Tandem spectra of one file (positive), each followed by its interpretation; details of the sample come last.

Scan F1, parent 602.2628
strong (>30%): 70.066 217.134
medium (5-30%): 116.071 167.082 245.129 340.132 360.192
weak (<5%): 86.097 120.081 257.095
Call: Ion C29H40N5O7S+, likely [M+H]+ of C29H39N5O7S; structure open. Likely class: Polypeptides. Retention 6.7 min.
Peak assignments: m/z 340.132 C15H22N3O4S+; m/z 245.129 C14H17N2O2+; m/z 217.134 C13H17N2O+; m/z 167.082 C8H11N2O2+; m/z 120.081 C8H10N+; m/z 116.071 C5H10NO2+; m/z 86.097 C5H12N+; m/z 70.066 C4H8N+
Chance of each structure for C29H39N5O7S [M+H]+: CSCCC(NC(=O)C1CCC(=O)N1)C(=O)N1CCCC1C(=O)NC(Cc1ccccc1)C(=O)N1CCCC1C(=O)O (in silico) (21%); something else (79%)

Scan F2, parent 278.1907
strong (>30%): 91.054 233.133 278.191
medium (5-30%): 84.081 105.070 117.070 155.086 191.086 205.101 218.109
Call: [M+H]+ of Amitriptyline (C20H23N); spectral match. CN(C)CCC=C1c2ccccc2CCc2ccccc21. Class: Benzenoids > Dibenzocycloheptenes. Retention 6.9 min.
Peak assignments: m/z 278.191 C20H24N+ precursor; m/z 233.133 C18H17+ (loss of C2H7N); m/z 218.109 C17H14+•; m/z 205.101 C16H13+ (loss of C4H11N); m/z 191.086 C15H11+ (loss of C5H13N); m/z 155.086 C12H11+; m/z 117.070 C9H9+; m/z 105.070 C8H9+; m/z 91.054 C7H7+ benzyl/tropylium; m/z 84.081 C5H10N+

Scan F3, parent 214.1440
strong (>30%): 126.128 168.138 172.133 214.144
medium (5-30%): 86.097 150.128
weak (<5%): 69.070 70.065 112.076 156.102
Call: Ion C11H20NO3+, likely [M+H]+ of C11H19NO3; structure open. Likely class: Carboxylic acids and derivatives. Retention 7.0 min.
Peak assignments: m/z 214.144 C11H20NO3+ precursor; m/z 172.133 C9H18NO2+ (loss of C2H2O); m/z 168.138 C10H18NO+ (loss of CH2O2); m/z 150.128 C10H16N+ (loss of CH2O2 + H2O); m/z 126.128 C8H16N+ (loss of C3H4O3); m/z 112.076 C6H10NO+; m/z 86.097 C5H12N+; m/z 70.065 C4H8N+; m/z 69.070 C5H9+
Chance of each structure for C11H19NO3 [M+H]+: 4-methyl-2-[[(Z)-4-oxopent-2-en-2-yl]amino]pentanoic acid, CC(=O)C=C(C)NC(CC(C)C)C(=O)O (30%); CCC(C)C(NC(C)=CC(C)=O)C(=O)O (in silico) (3%); something else (67%)

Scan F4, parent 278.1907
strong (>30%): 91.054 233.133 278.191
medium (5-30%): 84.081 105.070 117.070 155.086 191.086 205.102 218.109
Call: Level 2: Amitriptyline | C20H23N | [M+H]+ | CN(C)CCC=C1c2ccccc2CCc2ccccc21. Belongs to Benzenoids / Dibenzocycloheptenes. Retention 7.1 min.
Peak assignments: m/z 278.191 C20H24N+ precursor; m/z 233.133 C18H17+ (loss of C2H7N); m/z 218.109 C17H14+•; m/z 205.102 C16H13+ (loss of C4H11N); m/z 191.086 C15H11+ (loss of C5H13N); m/z 155.086 C12H11+; m/z 117.070 C9H9+; m/z 105.070 C8H9+; m/z 91.054 C7H7+ benzyl/tropylium; m/z 84.081 C5H10N+

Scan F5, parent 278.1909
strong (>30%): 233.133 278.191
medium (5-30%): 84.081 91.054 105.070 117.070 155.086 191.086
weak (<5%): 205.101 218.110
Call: [M+H]+, C20H23N, CN(C)CCC=C1c2ccccc2CCc2ccccc21, Amitriptyline [level 2] Stereochemistry is not determined. (Benzenoids > Dibenzocycloheptenes). Retention 7.2 min.
Peak assignments: m/z 278.191 C20H24N+ precursor; m/z 233.133 C18H17+ (loss of C2H7N); m/z 218.110 C17H14+•; m/z 205.101 C16H13+ (loss of C4H11N); m/z 191.086 C15H11+ (loss of C5H13N); m/z 155.086 C12H11+; m/z 117.070 C9H9+; m/z 105.070 C8H9+; m/z 91.054 C7H7+ benzyl/tropylium; m/z 84.081 C5H10N+

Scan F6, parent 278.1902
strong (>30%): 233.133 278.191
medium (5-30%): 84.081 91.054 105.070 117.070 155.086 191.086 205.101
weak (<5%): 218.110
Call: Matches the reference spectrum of Amitriptyline. Formula C20H23N, ion [M+H]+, structure CN(C)CCC=C1c2ccccc2CCc2ccccc21. (Benzenoids / Dibenzocycloheptenes). Retention 7.4 min.
Peak assignments: m/z 278.191 C20H24N+ precursor; m/z 233.133 C18H17+ (loss of C2H7N); m/z 218.110 C17H14+•; m/z 205.101 C16H13+ (loss of C4H11N); m/z 191.086 C15H11+ (loss of C5H13N); m/z 155.086 C12H11+; m/z 117.070 C9H9+; m/z 105.070 C8H9+; m/z 91.054 C7H7+ benzyl/tropylium; m/z 84.081 C5H10N+

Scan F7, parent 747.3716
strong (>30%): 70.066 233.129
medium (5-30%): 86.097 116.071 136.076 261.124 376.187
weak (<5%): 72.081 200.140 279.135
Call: The ion is C39H51N6O9+. Likely class: Polypeptides. Retention 7.4 min.
Peak assignments: m/z 376.187 C19H26N3O5+; m/z 261.124 C14H17N2O3+; m/z 233.129 C13H17N2O2+; m/z 200.140 C9H18N3O2+; m/z 136.076 C8H10NO+; m/z 116.071 C5H10NO2+; m/z 86.097 C5H12N+; m/z 72.081 C4H10N+; m/z 70.066 C4H8N+

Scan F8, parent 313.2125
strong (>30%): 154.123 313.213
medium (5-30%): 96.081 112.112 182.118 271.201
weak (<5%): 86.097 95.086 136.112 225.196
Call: Ion C16H29N2O4+, likely [M+H]+ of C16H28N2O4; structure open. Likely class: Carboxylic acids and derivatives. Retention 7.6 min.
Peak assignments: m/z 313.213 C16H29N2O4+ precursor; m/z 271.201 C14H27N2O3+ (loss of C2H2O); m/z 182.118 C10H16NO2+; m/z 154.123 C9H16NO+; m/z 112.112 C7H14N+; m/z 96.081 C6H10N+

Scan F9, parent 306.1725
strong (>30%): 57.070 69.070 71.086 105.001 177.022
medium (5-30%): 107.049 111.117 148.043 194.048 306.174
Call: Ion C14H28NO4S+, likely [M+H]+ of C14H27NO4S; structure open. Likely class: Carboxylic acids and derivatives. Retention 7.8 min.
Peak assignments: m/z 306.174 C14H28NO4S+ precursor; m/z 194.048 C6H12NO4S+; m/z 177.022 C6H9O4S+; m/z 148.043 C5H10NO2S+; m/z 111.117 C8H15+; m/z 107.049 C7H7O+; m/z 105.001 C3H5O2S+; m/z 71.086 C5H11+; m/z 69.070 C5H9+; m/z 57.070 C4H9+
Chance of each structure for C14H27NO4S [M+H]+: CCCCC(CC)COC(=O)CCSCC(N)C(=O)O (in silico) (18%); CC(C)CCCCCOC(=O)CCSCC(N)C(=O)O (in silico) (3%); CCCCCCCCOC(=O)CCSCC(N)C(=O)O (in silico) (3%); something else (76%)

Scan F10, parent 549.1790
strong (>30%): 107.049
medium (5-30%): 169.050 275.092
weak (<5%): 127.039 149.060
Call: The ion is C30H29O10+. Retention 7.8 min.
Peak assignments: m/z 275.092 C15H15O5+; m/z 169.050 C8H9O4+; m/z 107.049 C7H7O+
Chance of each structure for C15H14O5 [2M+H]+: phloretin, O=C(CCc1ccc(O)cc1)c1c(O)cc(O)cc1O (30%); something else (70%)

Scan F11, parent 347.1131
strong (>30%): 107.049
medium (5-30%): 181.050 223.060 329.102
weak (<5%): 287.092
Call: Ion C18H19O7+, likely [M+H]+ of C18H18O7; structure open. Retention 7.9 min.
Peak assignments: m/z 329.102 C18H17O6+ (loss of H2O); m/z 223.060 C11H11O5+; m/z 181.050 C9H9O4+; m/z 107.049 C7H7O+

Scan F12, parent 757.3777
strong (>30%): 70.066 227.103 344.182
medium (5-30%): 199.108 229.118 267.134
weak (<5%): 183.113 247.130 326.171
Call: No annotation. Retention 8.0 min.

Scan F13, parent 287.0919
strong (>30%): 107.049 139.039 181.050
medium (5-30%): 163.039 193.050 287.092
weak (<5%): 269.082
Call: Ion C16H15O5+, likely [M+H]+ of C16H14O5; structure open. Retention 8.2 min.
Peak assignments: m/z 287.092 C16H15O5+ precursor; m/z 193.050 C10H9O4+ (loss of C6H6O); m/z 181.050 C9H9O4+; m/z 163.039 C9H7O3+; m/z 139.039 C7H7O3+; m/z 107.049 C7H7O+
Chance of each structure for C16H14O5 [M+H]+: O=C1c2c(O)cc(O)cc2OCC1Cc1ccc(O)cc1 (9%); O=C(CCc1ccc(O)cc1)c1cc2c(cc1O)OCO2 (in silico) (5%); something else (86%)

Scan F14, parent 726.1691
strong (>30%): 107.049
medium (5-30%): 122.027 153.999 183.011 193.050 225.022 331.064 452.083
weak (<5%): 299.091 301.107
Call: No annotation. Retention 8.4 min.

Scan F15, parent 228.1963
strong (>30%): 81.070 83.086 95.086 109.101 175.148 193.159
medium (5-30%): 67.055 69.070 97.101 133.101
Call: The ion is C13H26NO2+. Likely class: Fatty Acyls. Retention 8.6 min.
Peak assignments: m/z 193.159 C13H21O+ (loss of H2O + NH3); m/z 175.148 C13H19+ (loss of 2 H2O + NH3); m/z 133.101 C10H13+ (loss of C3H13NO2); m/z 109.101 C8H13+; m/z 97.101 C7H13+; m/z 95.086 C7H11+; m/z 83.086 C6H11+; m/z 81.070 C6H9+; m/z 69.070 C5H9+; m/z 67.055 C5H7+

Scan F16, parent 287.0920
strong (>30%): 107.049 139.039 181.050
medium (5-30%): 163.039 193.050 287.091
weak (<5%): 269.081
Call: The ion is C16H15O5+. Retention 8.6 min.
Peak assignments: m/z 287.091 C16H15O5+ precursor; m/z 193.050 C10H9O4+ (loss of C6H6O); m/z 181.050 C9H9O4+; m/z 163.039 C9H7O3+; m/z 139.039 C7H7O3+; m/z 107.049 C7H7O+

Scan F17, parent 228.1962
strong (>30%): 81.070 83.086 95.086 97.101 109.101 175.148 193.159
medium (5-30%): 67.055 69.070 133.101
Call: The ion is C13H26NO2+. Likely class: Fatty Acyls. Retention 8.7 min.
Peak assignments: m/z 193.159 C13H21O+ (loss of H2O + NH3); m/z 175.148 C13H19+ (loss of 2 H2O + NH3); m/z 133.101 C10H13+ (loss of C3H13NO2); m/z 109.101 C8H13+; m/z 97.101 C7H13+; m/z 95.086 C7H11+; m/z 83.086 C6H11+; m/z 81.070 C6H9+; m/z 69.070 C5H9+; m/z 67.055 C5H7+

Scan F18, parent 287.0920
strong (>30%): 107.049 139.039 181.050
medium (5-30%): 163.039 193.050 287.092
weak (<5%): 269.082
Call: The ion is C16H15O5+. Retention 8.7 min.
Peak assignments: m/z 287.092 C16H15O5+ precursor; m/z 193.050 C10H9O4+ (loss of C6H6O); m/z 181.050 C9H9O4+; m/z 163.039 C9H7O3+; m/z 139.039 C7H7O3+; m/z 107.049 C7H7O+

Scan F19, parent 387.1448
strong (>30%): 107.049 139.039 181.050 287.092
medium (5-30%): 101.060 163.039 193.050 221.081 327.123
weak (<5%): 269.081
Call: Ion formula probably C21H23O7+. Retention 8.7 min.
Peak assignments: m/z 327.123 C19H19O5+ (loss of C2H4O2); m/z 287.092 C16H15O5+; m/z 269.081 C16H13O4+; m/z 221.081 C12H13O4+; m/z 193.050 C10H9O4+; m/z 181.050 C9H9O4+; m/z 163.039 C9H7O3+; m/z 139.039 C7H7O3+; m/z 107.049 C7H7O+; m/z 101.060 C5H9O2+

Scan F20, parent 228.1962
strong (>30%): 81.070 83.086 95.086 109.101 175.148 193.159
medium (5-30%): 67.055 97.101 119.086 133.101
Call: The ion is C13H26NO2+. Likely class: Fatty Acyls. Retention 8.8 min.
Peak assignments: m/z 193.159 C13H21O+ (loss of H2O + NH3); m/z 175.148 C13H19+ (loss of 2 H2O + NH3); m/z 133.101 C10H13+ (loss of C3H13NO2); m/z 119.086 C9H11+; m/z 109.101 C8H13+; m/z 97.101 C7H13+; m/z 95.086 C7H11+; m/z 83.086 C6H11+; m/z 81.070 C6H9+; m/z 67.055 C5H7+

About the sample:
Acquired on: Q Exactive
Preparation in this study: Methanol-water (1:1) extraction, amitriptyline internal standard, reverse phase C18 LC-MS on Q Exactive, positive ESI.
Sample metadata: medium: diluted BHI; setting: anaerobic; time: 6 h; run type: medium control; extract: methanol-water (1:1); method: C18 reverse phase, positive ESI, Q Exactive; treatment: phloretin
Title: Bacteroides thetaiotaomicron
